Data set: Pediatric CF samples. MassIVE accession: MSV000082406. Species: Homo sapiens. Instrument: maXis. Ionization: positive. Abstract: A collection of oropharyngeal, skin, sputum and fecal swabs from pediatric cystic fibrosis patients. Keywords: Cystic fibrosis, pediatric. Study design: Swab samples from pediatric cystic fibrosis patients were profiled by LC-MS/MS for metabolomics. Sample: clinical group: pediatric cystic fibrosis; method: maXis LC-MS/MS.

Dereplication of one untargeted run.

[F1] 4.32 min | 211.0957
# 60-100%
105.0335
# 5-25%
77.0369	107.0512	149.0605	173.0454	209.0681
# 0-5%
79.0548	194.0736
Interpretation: Ion C11H15O4+, likely [M+H]+ of C11H14O4; structure open. Likely class: Benzene and substituted derivatives. Confidence 0.95.
Candidates for C11H14O4 [M+H]+, with the chance of each: 0.44 2-(2-Hydroxyethoxy)ethyl benzoate, O=C(OCCOCCO)c1ccccc1 | 0.05 2-(methoxymethoxy)ethyl benzoate, COCOCCOC(=O)c1ccccc1 | 0.51 something else
Peak formulas, by exact mass: 79.0548 C6H7+ | 105.0335 C7H5O+

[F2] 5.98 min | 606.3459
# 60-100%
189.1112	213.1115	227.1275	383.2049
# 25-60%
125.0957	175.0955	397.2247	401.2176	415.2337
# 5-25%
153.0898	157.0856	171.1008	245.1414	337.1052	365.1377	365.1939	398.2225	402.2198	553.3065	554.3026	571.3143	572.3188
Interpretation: Composition C29H52NO12+; not identified further. Likely class: Glycerolipids. Confidence 0.98.
Peak formulas, by exact mass: 125.0957 C8H13O+ | 153.0898 C9H13O2+ | 157.0856 C8H13O3+ | 171.1008 C9H15O3+ | 175.0955 C8H15O4+ | 189.1112 C9H17O4+ | 213.1115 C11H17O4+ | 227.1275 C12H19O4+ | 245.1414 C15H19NO2+• | 383.2049 C20H31O7+ | 401.2176 C20H33O8+ | 572.3188 C29H48O11+•

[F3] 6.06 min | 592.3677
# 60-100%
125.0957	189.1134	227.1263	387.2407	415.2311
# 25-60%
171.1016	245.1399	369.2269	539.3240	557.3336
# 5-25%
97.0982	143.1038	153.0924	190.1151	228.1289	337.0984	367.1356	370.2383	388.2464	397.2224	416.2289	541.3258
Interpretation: Composition C29H54NO11+; not identified further. Confidence 1.00.
Peak formulas, by exact mass: 125.0957 C8H13O+ | 171.1016 C9H15O3+ | 189.1134 C12H15NO+• | 227.1263 C12H19O4+ | 245.1399 C15H19NO2+• | 337.0984 C12H19NO10+• | 369.2269 C20H33O6+ | 415.2311 C21H35O8+ | 541.3258 C28H47NO9+•

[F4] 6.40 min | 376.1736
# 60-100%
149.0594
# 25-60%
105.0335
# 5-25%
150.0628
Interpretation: Triethylene glycol dibenzoate, O=C(OCCOCCOCCOC(=O)c1ccccc1)c1ccccc1; C20H22O6, [M+NH4]+. No standard was run. Likely class: Benzene and substituted derivatives. Confidence 0.97.
Candidates for C20H22O6 [M+NH4]+, with the chance of each: 0.97 Triethylene glycol dibenzoate, O=C(OCCOCCOCCOC(=O)c1ccccc1)c1ccccc1 | 0.03 something else
Peak formulas, by exact mass: 105.0335 C7H5O+ benzoyl | 149.0594 C9H9O2+

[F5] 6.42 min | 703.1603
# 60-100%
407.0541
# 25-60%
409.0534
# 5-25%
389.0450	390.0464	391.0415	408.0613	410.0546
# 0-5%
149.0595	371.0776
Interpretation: The ion is best explained as C28H32FN2O18+.
Peak formulas, by exact mass: 407.0541 C13H15N2O13+ | 408.0613 C10H18NO16+

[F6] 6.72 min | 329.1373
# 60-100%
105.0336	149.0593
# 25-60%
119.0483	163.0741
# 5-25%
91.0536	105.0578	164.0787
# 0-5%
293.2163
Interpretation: Ion C19H21O5+, likely [M+H]+ of C19H20O5; structure open. Confidence 0.94.
Peak formulas, by exact mass: 91.0536 C7H7+ | 105.0336 C7H5O+ | 119.0483 C8H7O+ | 149.0593 C9H9O2+ | 163.0741 C10H11O2+

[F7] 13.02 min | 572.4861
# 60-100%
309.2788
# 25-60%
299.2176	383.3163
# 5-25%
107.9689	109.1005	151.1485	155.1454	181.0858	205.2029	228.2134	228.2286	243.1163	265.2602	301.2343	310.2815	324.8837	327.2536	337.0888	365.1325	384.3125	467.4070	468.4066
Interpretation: Level 3: TG 30:0 | C33H62O6 | [M+NH4]+.
Peak formulas, by exact mass: 109.1005 C8H13+ | 151.1485 C11H19+ | 181.0858 C10H13O3+ | 309.2788 C20H37O2+ | 327.2536 C19H35O4+ | 383.3163 C23H43O4+ | 467.4070 C29H55O4+
